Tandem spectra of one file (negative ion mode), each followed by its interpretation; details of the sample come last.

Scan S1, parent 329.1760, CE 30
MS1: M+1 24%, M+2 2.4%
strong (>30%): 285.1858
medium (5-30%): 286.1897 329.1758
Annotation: C20H25O4-; most likely C20H26O4 as [M-H]-. No structure assigned. RT 785 s.
Ranked candidates for C20H26O4 [M-H]-: Carnosol, CC(C)c1cc2c(c(O)c1O)C13CCCC(C)(C)C1CC2OC3=O, p=33% | 15-Deoxypulic acid, C=C1CCC(C)C(C)(CCC2=CCOC2=O)CC=CC=C1C(=O)O, p=3% | none of these, p=64%
Assigned peaks: 285.1858 C19H25O2- loss of CO2 | 329.1758 precursor

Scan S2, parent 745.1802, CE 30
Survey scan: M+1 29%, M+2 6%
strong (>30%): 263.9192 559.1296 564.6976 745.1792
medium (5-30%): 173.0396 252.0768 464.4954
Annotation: No confident match or formula. RT 791 s.

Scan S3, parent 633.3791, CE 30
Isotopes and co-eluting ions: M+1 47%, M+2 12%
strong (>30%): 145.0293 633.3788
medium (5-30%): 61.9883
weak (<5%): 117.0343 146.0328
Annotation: Ion formula C39H53O7-; adduct and structure open. RT 789 s.
Assigned peaks: 117.0343 C8H5O- | 145.0293 C9H5O2- | 633.3788 precursor

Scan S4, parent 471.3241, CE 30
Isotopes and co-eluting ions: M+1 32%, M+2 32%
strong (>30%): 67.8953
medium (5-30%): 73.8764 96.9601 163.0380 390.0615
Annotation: Unknown. RT 782 s.

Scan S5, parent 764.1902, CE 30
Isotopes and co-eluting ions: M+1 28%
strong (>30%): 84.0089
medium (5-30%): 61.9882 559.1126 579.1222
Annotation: Unassigned. RT 799 s.

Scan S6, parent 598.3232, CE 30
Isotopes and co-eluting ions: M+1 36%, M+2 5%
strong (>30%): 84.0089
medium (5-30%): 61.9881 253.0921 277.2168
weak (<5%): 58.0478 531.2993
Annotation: Best formula C30H49NO11 as [M-H]-; not identified further. RT 785 s.
Assigned peaks: 84.0089 C3H2NO2- | 253.0921 C9H17O8- | 277.2168 C18H29O2-

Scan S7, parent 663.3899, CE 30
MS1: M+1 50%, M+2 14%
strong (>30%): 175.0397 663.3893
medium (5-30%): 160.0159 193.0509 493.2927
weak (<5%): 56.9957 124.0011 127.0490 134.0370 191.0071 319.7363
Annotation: C40H55O8-; most likely C40H56O8 as [M-H]-. No structure assigned. RT 795 s.
Ranked candidates for C40H56O8 [M-H]-: 3-O-trans-Feruloyleuscaphic acid, COc1cc(C=CC(=O)OC2C(O)CC3(C)C(CCC4(C)C3CC=C3C5C(C(=O)O)(CCC(C)C5(C)O)CCC34C)C2(C)C)ccc1O, p=8% | COc1cc(C=CC(=O)OCC2(C)C(O)CCC3(C)C2CCC2(C)C3CC=C3C4C(C(=O)O)(CCC(C)C4(C)O)CCC32C)ccc1O, p=4% | none of these, p=88%
Assigned peaks: 175.0397 C10H7O3- | 193.0509 C10H9O4- | 663.3893 precursor

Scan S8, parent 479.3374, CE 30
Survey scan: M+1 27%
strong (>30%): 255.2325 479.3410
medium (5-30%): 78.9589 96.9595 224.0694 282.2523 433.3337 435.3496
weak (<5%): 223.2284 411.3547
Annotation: Ion formula C28H47O6-; adduct and structure open. RT 803 s.
Assigned peaks: 224.0694 C11H12O5-• | 255.2325 C16H31O2- | 479.3410 precursor

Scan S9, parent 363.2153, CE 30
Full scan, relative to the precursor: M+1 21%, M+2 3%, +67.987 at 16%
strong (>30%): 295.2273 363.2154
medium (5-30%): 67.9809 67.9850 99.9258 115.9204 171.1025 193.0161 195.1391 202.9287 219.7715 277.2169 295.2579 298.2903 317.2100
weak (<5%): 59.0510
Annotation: Ion formula C19H32NaO5-; adduct and structure open. Class: Fatty Acyls. Another ion of the same compound would help confirm this. RT 802 s.
Assigned peaks: 59.0510 C3H7O- | 171.1025 C9H15O3- | 195.1391 C12H19O2- | 277.2169 C18H29O2- loss of CH3NaO3 | 295.2273 C18H31O3- loss of CHNaO2 | 317.2100 C18H30NaO3- loss of CH2O2 | 363.2154 precursor

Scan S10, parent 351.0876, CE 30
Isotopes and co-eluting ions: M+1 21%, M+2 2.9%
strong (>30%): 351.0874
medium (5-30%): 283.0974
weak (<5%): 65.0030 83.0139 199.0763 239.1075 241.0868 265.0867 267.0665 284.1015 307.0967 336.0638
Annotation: C20H15O6-; most likely C20H16O6 as [M-H]-. No structure assigned. Class: Isoflavonoids. RT 778 s.
Ranked candidates for C20H16O6 [M-H]-: Licoisoflavone B, CC1(C)C=Cc2c(ccc(-c3coc4cc(O)cc(O)c4c3=O)c2O)O1, p=15% | Semilicoisoflavone B, CC1(C)C=Cc2cc(-c3coc4cc(O)cc(O)c4c3=O)cc(O)c2O1, p=6% | Sophoraisoflavone A, CC1(C)C=Cc2c(O)ccc(-c3coc4cc(O)cc(O)c4c3=O)c2O1, p=5% | Eriosemaone D, CC1(C)C=Cc2cc(-c3coc4cc(O)cc(O)c4c3=O)c(O)cc2O1, p=5% | Cyclocommunol, CC(C)=CC1Oc2cc(O)ccc2-c2oc3cc(O)cc(O)c3c(=O)c21, p=4% | none of these, p=65%
Assigned peaks: 65.0030 C4HO- | 83.0139 C4H3O2- | 199.0763 C13H11O2- | 265.0867 C17H13O3- loss of C3H2O3 | 267.0665 C16H11O4- loss of C4H4O2 | 307.0967 C19H15O4- loss of CO2 | 351.0874 precursor

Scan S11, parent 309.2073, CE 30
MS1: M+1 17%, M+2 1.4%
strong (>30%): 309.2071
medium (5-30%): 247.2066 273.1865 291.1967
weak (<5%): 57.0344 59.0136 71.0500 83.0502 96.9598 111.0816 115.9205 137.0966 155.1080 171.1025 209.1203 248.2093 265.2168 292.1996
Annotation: C18H29O4-; most likely C18H30O4 as [M-H]-. No structure assigned. RT 778 s.
Assigned peaks: 57.0344 C3H5O- | 59.0136 C2H3O2- | 71.0500 C4H7O- | 83.0502 C5H7O- | 111.0816 C7H11O- | 137.0966 C9H13O- | 155.1080 C9H15O2- | 171.1025 C9H15O3- | 247.2066 C17H27O- loss of CH2O3 | 265.2168 C17H29O2- loss of CO2 | 273.1865 C18H25O2- loss of 2 H2O | 291.1967 C18H27O3- loss of H2O | 309.2071 precursor

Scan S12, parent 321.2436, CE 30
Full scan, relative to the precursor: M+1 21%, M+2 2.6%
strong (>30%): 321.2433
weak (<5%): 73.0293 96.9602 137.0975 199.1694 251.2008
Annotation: Ion formula C20H33O3-; adduct and structure open. RT 810 s.
Assigned peaks: 73.0293 C3H5O2- | 137.0975 C9H13O- | 199.1694 C12H23O2- | 251.2008 C16H27O2- loss of C4H6O | 321.2433 precursor

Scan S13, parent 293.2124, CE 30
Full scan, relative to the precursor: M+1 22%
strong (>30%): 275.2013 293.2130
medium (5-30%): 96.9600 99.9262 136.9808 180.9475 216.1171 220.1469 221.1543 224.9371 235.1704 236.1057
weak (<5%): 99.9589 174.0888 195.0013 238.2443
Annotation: Ion formula C18H29O3-; adduct and structure open. RT 785 s.
Assigned peaks: 220.1469 C14H20O2-• | 221.1543 C14H21O2- loss of C4H8O | 235.1704 C15H23O2- loss of C3H6O | 275.2013 C18H27O2- loss of H2O | 293.2130 precursor

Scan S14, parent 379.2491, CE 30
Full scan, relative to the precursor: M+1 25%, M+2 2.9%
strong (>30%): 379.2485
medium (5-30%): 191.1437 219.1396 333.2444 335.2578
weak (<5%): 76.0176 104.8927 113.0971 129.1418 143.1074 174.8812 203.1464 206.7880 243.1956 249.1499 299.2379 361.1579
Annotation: Ion formula C22H35O5-; adduct and structure open. Class: Fatty Acyls. RT 809 s.
Assigned peaks: 113.0971 C7H13O- | 143.1074 C8H15O2- | 191.1437 C13H19O- | 219.1396 C14H19O2- | 243.1956 C14H27O3- | 249.1499 C15H21O3- | 299.2379 C21H31O- loss of CH4O4 | 333.2444 C21H33O3- loss of CH2O2 | 335.2578 C21H35O3- loss of CO2 | 379.2485 precursor

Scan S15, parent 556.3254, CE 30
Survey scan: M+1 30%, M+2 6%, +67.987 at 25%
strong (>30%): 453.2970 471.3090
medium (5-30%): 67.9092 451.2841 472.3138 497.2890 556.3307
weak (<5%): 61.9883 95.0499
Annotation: Level 4: C25H51NO10P-. RT 794 s.
Assigned peaks: 95.0499 C6H7O- | 451.2841 C22H44O7P- | 453.2970 C22H46O7P- | 471.3090 C22H48O8P- loss of C3H3NO2 | 497.2890 C23H46O9P- loss of C2H5NO | 556.3307 precursor

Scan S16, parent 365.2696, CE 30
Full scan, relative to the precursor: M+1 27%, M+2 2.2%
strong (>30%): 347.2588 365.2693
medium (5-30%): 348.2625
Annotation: C22H37O4-; most likely C22H38O4 as [M-H]-. No structure assigned. Class: Fatty Acyls. RT 782 s.
Assigned peaks: 347.2588 C22H35O3- loss of H2O | 365.2693 precursor

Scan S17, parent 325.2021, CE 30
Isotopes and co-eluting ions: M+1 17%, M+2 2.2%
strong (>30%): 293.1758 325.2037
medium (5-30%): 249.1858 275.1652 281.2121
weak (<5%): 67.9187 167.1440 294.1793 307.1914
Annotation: C18H29O5-; most likely C18H30O5 as [M-H]-. No structure assigned. RT 776 s.
Ranked candidates for C18H30O5 [M-H]-: 11-(2-methoxy-3,4-dimethyl-5-oxofuran-2-yl)undecanoic acid, COC1(CCCCCCCCCCC(=O)O)OC(=O)C(C)=C1C, p=19% | COC(=O)CCCCCCCCCCC1(O)OC(=O)C(C)=C1C, p=5% | CCC=C(C)C=CCCCC1(OC)CC(C)C(CC(=O)O)OO1, p=3% | none of these, p=73%
Assigned peaks: 167.1440 C11H19O- | 249.1858 C16H25O2- loss of C2H4O3 | 275.1652 C17H23O3- loss of CH6O2 | 281.2121 C17H29O3- loss of CO2 | 293.1758 C17H25O4- loss of CH4O | 307.1914 C18H27O4- loss of H2O | 325.2037 precursor

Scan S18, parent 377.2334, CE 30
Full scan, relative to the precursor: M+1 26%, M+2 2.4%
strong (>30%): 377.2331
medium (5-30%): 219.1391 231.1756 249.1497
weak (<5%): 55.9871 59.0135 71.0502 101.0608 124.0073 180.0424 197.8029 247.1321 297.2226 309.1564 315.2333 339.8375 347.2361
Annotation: Ion formula C22H33O5-; adduct and structure open. RT 792 s.
Assigned peaks: 59.0135 C2H3O2- | 71.0502 C4H7O- | 101.0608 C5H9O2- | 180.0424 C9H8O4-• | 219.1391 C14H19O2- | 231.1756 C16H23O- | 249.1497 C15H21O3- | 297.2226 C21H29O- loss of CH4O4 | 315.2333 C21H31O2- loss of CH2O3 | 377.2331 precursor

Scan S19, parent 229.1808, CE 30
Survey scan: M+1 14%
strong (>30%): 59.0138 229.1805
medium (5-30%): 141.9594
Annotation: C13H25O3-; most likely C13H26O3 as [M-H]-. No structure assigned. RT 789 s.
Ranked candidates for C13H26O3 [M-H]-: 3-Hydroxytridecanoic acid, CCCCCCCCCCC(O)CC(=O)O, p=13% | none of these, p=87%
Assigned peaks: 59.0138 C2H3O2- | 229.1805 precursor

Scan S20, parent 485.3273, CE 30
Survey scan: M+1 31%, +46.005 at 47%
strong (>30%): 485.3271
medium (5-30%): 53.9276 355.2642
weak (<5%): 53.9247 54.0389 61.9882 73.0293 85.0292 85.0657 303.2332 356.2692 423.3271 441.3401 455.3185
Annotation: C30H45O5-; most likely C30H46O5 as [M-H]-. No structure assigned. RT 782 s.
Ranked candidates for C30H46O5 [M-H]-: CC(CC(=O)CC(C)C1CCC2(C)C3=C(CCC12C)C1(C)CCC(O)C(C)(C)C1CC3=O)C(=O)O, p=12% | none of these, p=88%
Assigned peaks: 73.0293 C3H5O2- | 85.0292 C4H5O2- | 85.0657 C5H9O- | 303.2332 C20H31O2- | 355.2642 C24H35O2- | 423.3271 C29H43O2- loss of CH2O3 | 485.3271 precursor

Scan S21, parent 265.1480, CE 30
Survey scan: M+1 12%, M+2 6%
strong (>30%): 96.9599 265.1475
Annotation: C12H25O4S-; most likely C12H26O4S as [M-H]-. No structure assigned. Class: Organic sulfuric acids and derivatives. RT 801 s.
Ranked candidates for C12H26O4S [M-H]-: Dodecyl sulfate, CCCCCCCCCCCCOS(=O)(=O)O, p=30% | dodecan-5-yl hydrogen sulfate, CCCCCCCC(CCCC)OS(=O)(=O)O, p=4% | dodecan-4-yl hydrogen sulfate, CCCCCCCCC(CCC)OS(=O)(=O)O, p=3% | none of these, p=63%
Assigned peaks: 96.9599 HO4S- | 265.1475 precursor

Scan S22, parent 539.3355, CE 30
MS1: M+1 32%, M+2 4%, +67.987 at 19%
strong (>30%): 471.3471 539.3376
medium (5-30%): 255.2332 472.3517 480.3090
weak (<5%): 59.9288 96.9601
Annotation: Ion formula C31H48NaO6-; adduct and structure open. Another ion of the same compound would help confirm this. RT 811 s.
Assigned peaks: 255.2332 C16H31O2- | 471.3471 C30H47O4- loss of CHNaO2 | 539.3376 precursor

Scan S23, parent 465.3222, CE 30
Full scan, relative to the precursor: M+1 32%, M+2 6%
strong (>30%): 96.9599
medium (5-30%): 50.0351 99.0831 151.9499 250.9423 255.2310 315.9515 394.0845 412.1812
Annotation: Unknown. RT 801 s.

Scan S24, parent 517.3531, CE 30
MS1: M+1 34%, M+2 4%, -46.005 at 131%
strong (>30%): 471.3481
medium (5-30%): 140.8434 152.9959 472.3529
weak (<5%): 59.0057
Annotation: Ion formula C31H49O6-; adduct and structure open. Class: Prenol lipids. RT 802 s.
Assigned peaks: 471.3481 C30H47O4- loss of CH2O2

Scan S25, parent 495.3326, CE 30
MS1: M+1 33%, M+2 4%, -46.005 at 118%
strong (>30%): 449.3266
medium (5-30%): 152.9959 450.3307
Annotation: Ion formula C28H47O7-; adduct and structure open. Class: Steroids and steroid derivatives. RT 790 s.
Assigned peaks: 449.3266 C27H45O5- loss of CH2O2

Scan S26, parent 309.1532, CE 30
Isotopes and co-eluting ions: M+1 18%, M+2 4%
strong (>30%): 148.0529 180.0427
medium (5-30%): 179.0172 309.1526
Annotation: No confident match or formula. RT 792 s.

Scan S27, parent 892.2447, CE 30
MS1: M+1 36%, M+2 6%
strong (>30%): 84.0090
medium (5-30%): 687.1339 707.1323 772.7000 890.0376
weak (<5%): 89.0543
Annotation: No annotation. RT 811 s.

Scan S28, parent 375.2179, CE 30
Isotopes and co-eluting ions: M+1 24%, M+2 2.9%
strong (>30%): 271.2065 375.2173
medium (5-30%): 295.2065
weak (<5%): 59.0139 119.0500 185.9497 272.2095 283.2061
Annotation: C22H31O5-; most likely C22H32O5 as [M-H]-. No structure assigned. RT 775 s.
Assigned peaks: 59.0139 C2H3O2- | 119.0500 C8H7O- | 271.2065 C19H27O- | 283.2061 C20H27O- loss of C2H4O4 | 295.2065 C21H27O- loss of CH4O4 | 375.2173 precursor

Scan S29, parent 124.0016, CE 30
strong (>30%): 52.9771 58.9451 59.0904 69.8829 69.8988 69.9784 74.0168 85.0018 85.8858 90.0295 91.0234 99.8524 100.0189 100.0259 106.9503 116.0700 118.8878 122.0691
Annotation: Unknown. RT 779 s.

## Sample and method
MS platform: Thermo Scientific Q Exactive Plus
MassIVE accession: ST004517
